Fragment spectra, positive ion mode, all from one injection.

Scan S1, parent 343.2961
(240.2304 100) = C15H30NO+, (240.2665 15) = C16H34N+,
(243.0106 13), (343.2950 26) = precursor
Assignment: Composition C19H39N2O3+; not identified further. Confidence 1.00. RT 272 s.

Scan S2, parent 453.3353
(83.0493 4) = C5H7O+, (84.0472 2),
(95.0861 4) = C7H11+, (105.0703 3) = C8H9+,
(106.0752 3), (107.0850 3) = C8H11+,
(121.1038 2), (123.1072 3),
(131.0871 4), (135.1097 3),
(137.0996 2), (149.1307 7),
(161.1324 9) = C12H17+, (163.1466 9) = C12H19+,
(173.1315 3) = C13H17+, (189.1623 10) = C14H21+,
(191.1785 5) = C14H23+, (199.1537 5),
(201.1609 7), (211.1524 2),
(215.1768 3), (215.1956 3),
(219.1733 11) = C15H23O+, (231.1702 5),
(235.1711 7), (241.1984 3),
(243.1746 2) = C17H23O+, (247.1696 7) = C16H23O2+,
(281.1477 2), (313.2168 2) = C21H29O2+,
(371.2986 11), (389.3217 3) = C29H41+ (loss of CH2O2 + H2O),
(407.3310 16) = C29H43O+ (loss of CH2O2), (425.3428 2) = C29H45O2+ (loss of CO),
(435.3181 4), (453.3332 100) = precursor
Assignment: Composition C30H45O3+; not identified further. Confidence 0.92. RT 324 s.

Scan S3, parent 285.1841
(127.9649 19), (165.0855 17),
(173.0569 21), (189.0846 21),
(191.1047 16), (197.0949 34) = C14H13O+ (loss of C5H12O),
(201.0896 21) = C13H13O2+ (loss of C6H12), (214.0947 16),
(215.1050 83) = C14H15O2+ (loss of C5H10), (216.2175 7),
(225.1286 46) = C16H17O+ (loss of C3H8O), (239.1735 4),
(243.1374 26) = C16H19O2+ (loss of C3H6), (244.2329 7),
(245.1845 12), (267.1742 49) = C19H23O+ (loss of H2O),
(285.1830 100) = precursor
Assignment: Composition C19H25O2+; not identified further. Possibly formed in the source. Confidence 0.99. RT 327 s.

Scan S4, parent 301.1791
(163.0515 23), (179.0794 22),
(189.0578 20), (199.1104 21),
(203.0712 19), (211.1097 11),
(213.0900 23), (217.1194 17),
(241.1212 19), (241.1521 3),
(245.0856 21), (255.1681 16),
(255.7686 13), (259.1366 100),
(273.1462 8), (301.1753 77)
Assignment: Not annotated. RT 367 s.

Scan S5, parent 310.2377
(107.0501 11) = C7H7O+, (149.0532 10),
(163.1120 13) = C11H15O+, (180.0273 5),
(181.0856 100) = C10H13O3+, (182.1085 8),
(193.9736 5), (202.9206 12),
(237.1488 56) = C14H21O3+ (loss of C4H11N), (267.1791 11),
(310.2336 15) = precursor
Assignment: Composition C18H32NO3+; not identified further. Confidence 0.92. RT 383 s.

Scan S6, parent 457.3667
(107.0850 11) = C8H11+, (123.1144 3),
(139.1159 4), (161.1288 5),
(177.1621 10) = C13H21+, (187.1525 6),
(189.1600 19), (191.1775 22),
(203.1720 10), (221.1358 4),
(221.1861 4), (225.1627 4),
(233.2326 6), (243.2182 3),
(245.2282 3), (269.2727 3),
(289.2556 3), (291.2368 3),
(297.2567 7) = C22H33+, (303.2320 3),
(341.2794 3), (393.3498 12) = C29H45+ (loss of CH2O2 + H2O),
(411.3640 100) = C29H47O+ (loss of CH2O2), (411.4054 12),
(439.3512 18)
Assignment: Composition C30H49O3+; not identified further. Class: Prenol lipids. Confidence 1.00. RT 425 s.
Ranked candidates for C30H48O3 [M+H]+: 0.07 Betulinic Acid, C=C(C)C1CCC2(C(=O)O)CCC3(C)C(CCC4C5(C)CCC(O)C(C)(C)C5CCC43C)C12; 0.05 Ursolic acid, CC1CCC2(C(=O)O)CCC3(C)C(=CCC4C5(C)CCC(O)C(C)(C)C5CCC43C)C2C1C; 0.03 Oleanolic acid, CC1(C)CCC2(C(=O)O)CCC3(C)C(=CCC4C5(C)CCC(O)C(C)(C)C5CCC43C)C2C1; 0.03 CC(C)C1CCC2(C(=O)O)CCC3(C)C(=CCC4C5(C)CCC(O)C(C)(C)C5CCC43C)C12; 0.82 other

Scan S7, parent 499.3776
(189.1674 22), (191.1786 81) = C14H23+,
(203.1819 34), (249.1830 5) = C16H25O2+,
(297.2497 17), (392.0857 15),
(392.7986 11), (393.3976 10),
(394.4630 16), (439.3559 100) = C30H47O2+ (loss of C2H4O2),
(499.3736 5) = precursor
Assignment: Composition C32H51O4+; not identified further. Class: Prenol lipids. Confidence 0.98. RT 471 s.

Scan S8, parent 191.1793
(89.0498 2), (93.0675 6),
(95.0862 15) = C7H11+ (loss of C7H12), (97.1012 4) = C7H13+ (loss of C7H10),
(107.0863 8) = C8H11+ (loss of C6H12), (109.0632 4),
(109.1026 5), (119.0847 1),
(121.1032 18), (123.1187 2),
(134.0563 3), (135.1170 19) = C10H15+ (loss of C4H8),
(149.1314 5) = C11H17+ (loss of C3H6), (191.1796 100) = precursor
Assignment: Composition C14H23+; not identified further. Confidence 1.00. RT 472 s.

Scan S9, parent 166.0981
(84.0438 4) = C4H6NO+ (loss of C4H6N2), (120.0845 3),
(124.0858 37) = C6H10N3+ (loss of C2H2O), (125.0723 13),
(149.0704 3) = C8H9N2O+ (loss of NH3), (149.0898 2),
(166.0974 100) = precursor
Assignment: Composition C8H12N3O+; not identified further. Confidence 0.99. RT 506 s.

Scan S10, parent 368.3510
(236.1061 5), (238.8940 5),
(282.3155 46) = C19H40N+ (loss of C4H6O2), (324.3280 7),
(326.3423 16) = C21H44NO+ (loss of C2H2O), (335.8548 2),
(368.3531 100) = precursor
Assignment: Composition C23H46NO2+; not identified further. Confidence 0.99. RT 536 s.

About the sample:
Species: Rosmarinus officinalis
Instrument: Maxis II qTOF
Study design: 3D molecular cartography of a rosemary plant, mapping metabolite distribution across plant zones and organs (leaf, stem, flower). Samples were taken from numbered zones of one plant, with solvent blanks included.
This injection: setting: plant zone 2; method: Maxis II qTOF; material: stem
Data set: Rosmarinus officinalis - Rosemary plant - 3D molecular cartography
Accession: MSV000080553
